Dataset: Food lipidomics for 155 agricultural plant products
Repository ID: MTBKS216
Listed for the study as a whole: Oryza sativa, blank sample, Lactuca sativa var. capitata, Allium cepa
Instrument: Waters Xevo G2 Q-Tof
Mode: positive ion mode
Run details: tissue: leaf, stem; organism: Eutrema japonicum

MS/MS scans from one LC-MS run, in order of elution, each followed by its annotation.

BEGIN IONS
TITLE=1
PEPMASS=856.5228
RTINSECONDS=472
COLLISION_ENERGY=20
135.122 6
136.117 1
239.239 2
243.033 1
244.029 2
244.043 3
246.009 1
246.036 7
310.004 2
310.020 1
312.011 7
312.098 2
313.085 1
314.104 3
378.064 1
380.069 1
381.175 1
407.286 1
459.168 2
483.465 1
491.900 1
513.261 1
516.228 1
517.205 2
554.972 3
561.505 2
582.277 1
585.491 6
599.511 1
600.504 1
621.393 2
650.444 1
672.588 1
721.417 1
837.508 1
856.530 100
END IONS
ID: No annotation.

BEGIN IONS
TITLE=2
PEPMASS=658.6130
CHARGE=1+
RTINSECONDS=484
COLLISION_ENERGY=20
107.050 2
111.115 4
121.105 3
135.076 10
147.081 2
149.096 100 C10H13O+
150.096 21
151.110 6 C10H15O+
153.091 8 C9H13O2+
165.090 51 C10H13O2+
166.090 3
167.105 23 C10H15O2+
167.116 5
168.108 4
209.187 5
211.206 2
339.277 2
347.291 4
347.347 4
351.966 3
363.295 4
375.292 39 C24H39O3+
376.286 7 C23H38NO3+
377.309 4 C24H41O3+
413.385 3
431.361 3
431.393 23 C29H51O2+
432.375 6
432.397 8
631.956 4
641.447 2
641.579 48
641.614 7
642.589 19 C42H76NO3+ (CH4 lost)
642.617 6
643.589 13
END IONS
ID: Ion C43H80NO3+, likely [M+NH4]+ of C43H76O3; structure open. Confidence 0.94.
Candidates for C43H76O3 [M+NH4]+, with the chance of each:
0.28 CCCCCCCCCCCCCC(=O)Oc1c(C)c(C)c2c(c1C)CCC(C)(CCCC(C)CCCC(C)CCCC(C)C)O2
0.20 CCCCCCCCCCCCCCCCC1(C)CCc2c(C)c(OC(=O)CCCCCCCCCCCCC)c(C)c(C)c2O1
0.52 none of these

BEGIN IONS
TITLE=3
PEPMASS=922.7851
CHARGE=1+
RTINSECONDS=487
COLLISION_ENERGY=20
109.102 17 C8H13+
121.101 6
123.113 8
135.116 25 C10H15+
149.133 14 C11H17+
161.132 7 C12H17+
173.134 8 C13H17+
177.163 6 C13H21+
177.173 6
241.194 6 C18H25+
259.214 6
260.211 6
261.225 10
263.225 9
291.249 23
408.385 11 C26H50NO2+
595.446 20
595.476 63 C39H63O4+
596.463 21 C38H62NO4+
596.489 12 C35H66NO6+
598.429 7
599.503 23 C39H67O4+
600.511 11
623.502 19 C41H67O4+
624.502 6 C40H66NO4+
625.535 8 C38H73O6+
626.606 7 C39H80NO4+
627.514 70
627.545 100
628.534 81 C40H70NO4+
629.540 10
905.717 15
905.761 24 C59H101O6+ (NH3 lost)
906.755 19 C58H100NO6+ (CH4 lost)
907.804 9
922.784 41 C59H104NO6+ precursor
END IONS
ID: The ion is C59H104NO6+. Confidence 0.96.

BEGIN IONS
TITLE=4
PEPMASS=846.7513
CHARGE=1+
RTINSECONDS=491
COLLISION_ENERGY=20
109.096 3
121.094 2
135.116 6 C10H15+
136.119 2
151.149 4
159.106 2
159.126 2
163.146 2
173.131 3
177.048 2
233.225 2
239.227 2
239.239 5 C16H31O+
261.217 19
261.233 7
305.191 3
313.268 2
317.255 5
334.254 2
550.505 2
551.504 42 C35H67O4+
552.499 21 C34H66NO4+
552.529 4
553.496 2
553.524 3
572.176 1
573.426 2
573.488 100 C37H65O4+
574.482 18 C36H64NO4+
574.507 18 C33H68NO6+
575.470 2
575.502 9 C37H67O4+
812.484 2
829.714 2
831.742 2
846.743 13
END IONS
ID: The ion is C53H100NO6+. Likely class: Glycerolipids. Confidence 1.00.

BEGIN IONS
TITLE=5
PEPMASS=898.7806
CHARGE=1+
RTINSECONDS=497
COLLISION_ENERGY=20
100.076 8
109.099 2
121.102 5
133.101 1
135.112 1
135.124 3
149.130 3
161.129 2
161.140 2
163.128 3
243.215 4
261.209 3
261.221 7 C18H29O+
262.218 2
265.253 5 C18H33O+
317.255 2
336.257 1
340.295 1
597.497 2
599.500 100 C39H67O4+
599.645 4 C43H83+
600.503 44
601.385 1
601.503 18
601.526 13
602.506 9
602.540 2
603.534 35 C39H71O4+
604.502 3
604.534 14 C38H70NO4+
863.736 2
881.289 1
881.758 11 C57H101O6+ (NH3 lost)
882.738 5
882.799 2
898.773 25
END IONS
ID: The ion is C57H104NO6+. Confidence 0.99.

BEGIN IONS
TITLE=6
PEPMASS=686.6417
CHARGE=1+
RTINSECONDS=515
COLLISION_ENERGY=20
111.115 2
111.122 2
125.135 4
135.083 6
137.096 1
149.097 100 C10H13O+
150.093 10 C9H12NO+
150.100 10
151.112 6 C10H15O+
151.119 3
153.094 11
165.083 15
165.093 28
166.095 5
167.108 20 C10H15O2+
171.116 1
189.124 2
237.225 6
377.312 1
391.316 6
391.338 2
392.319 2
403.322 17 C26H43O3+
404.318 5 C25H42NO3+
413.384 1
414.382 2
431.389 26 C29H51O2+
432.391 9
573.490 2
663.580 1
669.616 58 C45H81O3+ (NH3 lost)
670.610 34 C44H80NO3+ (CH4 lost)
670.639 11
671.611 5
671.642 7
673.672 2
END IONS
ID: The ion is C45H84NO3+. Confidence 0.99.

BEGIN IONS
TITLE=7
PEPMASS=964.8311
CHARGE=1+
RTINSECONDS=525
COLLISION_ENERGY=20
109.086 3
109.104 5
121.101 7
123.117 4
135.123 7
145.107 3
147.123 7
149.132 8 C11H17+
243.198 5
243.220 4
259.207 5 C18H27O+
261.222 19 C18H29O+
262.226 3
285.146 3
317.254 10
333.263 4
335.254 4
335.273 3
335.315 3
336.264 3
409.347 5 C29H45O+
409.367 3
471.351 3
483.350 3
595.474 56 C39H63O4+
596.472 35 C38H62NO4+
597.480 9
669.576 100 C44H77O4+
670.540 12 C42H72NO5+
670.592 32 C40H80NO6+
671.578 9
673.572 5 C43H77O5+
947.793 10
947.823 7
948.832 14
964.824 46 C62H110NO6+ precursor
END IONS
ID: The ion is C62H110NO6+. Confidence 0.95.

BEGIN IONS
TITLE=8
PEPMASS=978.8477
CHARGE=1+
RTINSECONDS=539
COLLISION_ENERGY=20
109.103 4
121.098 6
123.114 3
135.114 11
147.116 3
147.125 4
149.132 3
159.119 4
161.133 3
163.144 3
201.163 3
243.216 3
259.191 5 C14H27O4+
261.220 12 C18H29O+
317.250 8 C21H33O2+
335.250 5
349.351 3
399.337 4
423.384 18 C27H51O3+
595.466 68 C39H63O4+
596.482 32
597.462 17
597.499 4
683.603 100 C45H79O4+
683.891 5
684.572 17
684.604 50
685.567 7
685.615 16 C45H81O4+
686.606 5
944.794 3
961.772 5
961.832 24 C63H109O6+ (NH3 lost)
962.830 23
963.861 4
978.833 49
END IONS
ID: [M+NH4]+ of TG 60:7, C63H108O6 (rule-based lipid annotation).
